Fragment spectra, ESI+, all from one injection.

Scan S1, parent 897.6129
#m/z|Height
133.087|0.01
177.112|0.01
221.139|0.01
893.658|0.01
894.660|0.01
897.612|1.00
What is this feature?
Ion C44H90NaO16+, likely [M+Na]+ of C44H90O16; structure open. Likely class: Organooxygen compounds. Another ion of the same compound would help confirm this. Confidence 0.91. It comes off at 9.2 min.

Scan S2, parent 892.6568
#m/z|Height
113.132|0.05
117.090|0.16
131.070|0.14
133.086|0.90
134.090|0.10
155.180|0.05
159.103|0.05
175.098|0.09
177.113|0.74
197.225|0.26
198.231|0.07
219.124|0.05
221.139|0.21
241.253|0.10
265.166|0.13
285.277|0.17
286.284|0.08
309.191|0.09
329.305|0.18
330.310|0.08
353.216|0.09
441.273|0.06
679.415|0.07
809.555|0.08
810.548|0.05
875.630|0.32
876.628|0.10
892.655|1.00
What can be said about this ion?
Ion C44H94NO16+, likely [M+NH4]+ of C44H90O16; structure open. Likely class: Organooxygen compounds. Confidence 0.96. It comes off at 9.2 min.
Annotated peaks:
  892.655: C44H94NO16+ (precursor)
  876.628: C43H90NO16+ (CH4 lost)
  875.630: C44H91O16+ (NH3 lost)
  679.415: C30H63O16+
  353.216: C16H33O8+
  329.305: C20H41O3+
  309.191: C14H29O7+
  285.277: C18H37O2+
  265.166: C12H25O6+
  241.253: C16H33O+
  219.124: C10H19O5+
  197.225: C14H29+
  175.098: C8H15O4+
  159.103: C8H15O3+
  155.180: C11H23+
  131.070: C6H11O3+
  117.090: C6H13O2+
  113.132: C8H17+

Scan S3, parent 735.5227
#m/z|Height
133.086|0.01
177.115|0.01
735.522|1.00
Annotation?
Ion C37H76NaO12+, likely [M+Na]+ of C37H76O12; structure open. Likely class: Organooxygen compounds. Another ion of the same compound would help confirm this. Confidence 0.91. It comes off at 9.7 min.

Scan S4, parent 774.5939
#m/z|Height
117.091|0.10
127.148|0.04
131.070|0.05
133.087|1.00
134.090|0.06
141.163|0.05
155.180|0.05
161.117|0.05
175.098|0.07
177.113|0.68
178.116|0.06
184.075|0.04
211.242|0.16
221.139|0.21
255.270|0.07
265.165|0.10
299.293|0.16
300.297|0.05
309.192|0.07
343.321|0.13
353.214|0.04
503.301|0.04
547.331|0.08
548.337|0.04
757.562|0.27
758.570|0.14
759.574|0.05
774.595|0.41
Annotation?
Ion C39H84NO13+, likely [M+NH4]+ of C39H80O13; structure open. Likely class: Organooxygen compounds. Confidence 0.97. It comes off at 9.7 min.
Annotated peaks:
  774.595: C39H84NO13+ (precursor)
  758.570: C38H80NO13+ (CH4 lost)
  757.562: C39H81O13+ (NH3 lost)
  547.331: C24H51O13+
  343.321: C21H43O3+
  309.192: C14H29O7+
  299.293: C19H39O2+
  265.165: C12H25O6+
  255.270: C17H35O+
  211.242: C15H31+
  175.098: C8H15O4+
  161.117: C8H17O3+
  155.180: C11H23+
  141.163: C10H21+
  131.070: C6H11O3+
  127.148: C9H19+
  117.091: C6H13O2+
Possible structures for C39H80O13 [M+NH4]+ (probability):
  CCCCCCCCCCCCCCCOCCOCCOCCOCCOCCOCCOCCOCCOCCOCCOCCOCCO, p=0.43
  not listed, p=0.57

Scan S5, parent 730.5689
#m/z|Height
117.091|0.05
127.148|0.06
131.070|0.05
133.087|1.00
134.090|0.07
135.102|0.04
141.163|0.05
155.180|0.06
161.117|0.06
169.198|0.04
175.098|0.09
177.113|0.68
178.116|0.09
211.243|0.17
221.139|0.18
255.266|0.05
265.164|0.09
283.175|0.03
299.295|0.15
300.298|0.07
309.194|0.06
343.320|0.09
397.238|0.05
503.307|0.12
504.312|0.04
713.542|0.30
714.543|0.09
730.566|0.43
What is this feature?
Ion C37H80NO12+, likely [M+NH4]+ of C37H76O12; structure open. Confidence 0.98. It comes off at 9.7 min.
Annotated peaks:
  730.566: C37H80NO12+ (precursor)
  713.542: C37H77O12+ (NH3 lost)
  503.307: C22H47O12+
  343.320: C21H43O3+
  299.295: C19H39O2+
  265.164: C12H25O6+
  255.266: C17H35O+
  211.243: C15H31+
  175.098: C8H15O4+
  161.117: C8H17O3+
  155.180: C11H23+
  141.163: C10H21+
  131.070: C6H11O3+
  127.148: C9H19+
  117.091: C6H13O2+
Possible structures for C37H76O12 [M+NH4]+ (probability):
  CCCCCCCCCCCCCCCOCCOCCOCCOCCOCCOCCOCCOCCOCCOCCOCCO, p=0.44
  not listed, p=0.56

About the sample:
Source given for the study: Homo sapiens
Mass spectrometer: maXis
Sample: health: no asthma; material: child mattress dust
Project: Mattress Dust
Tags: asthma
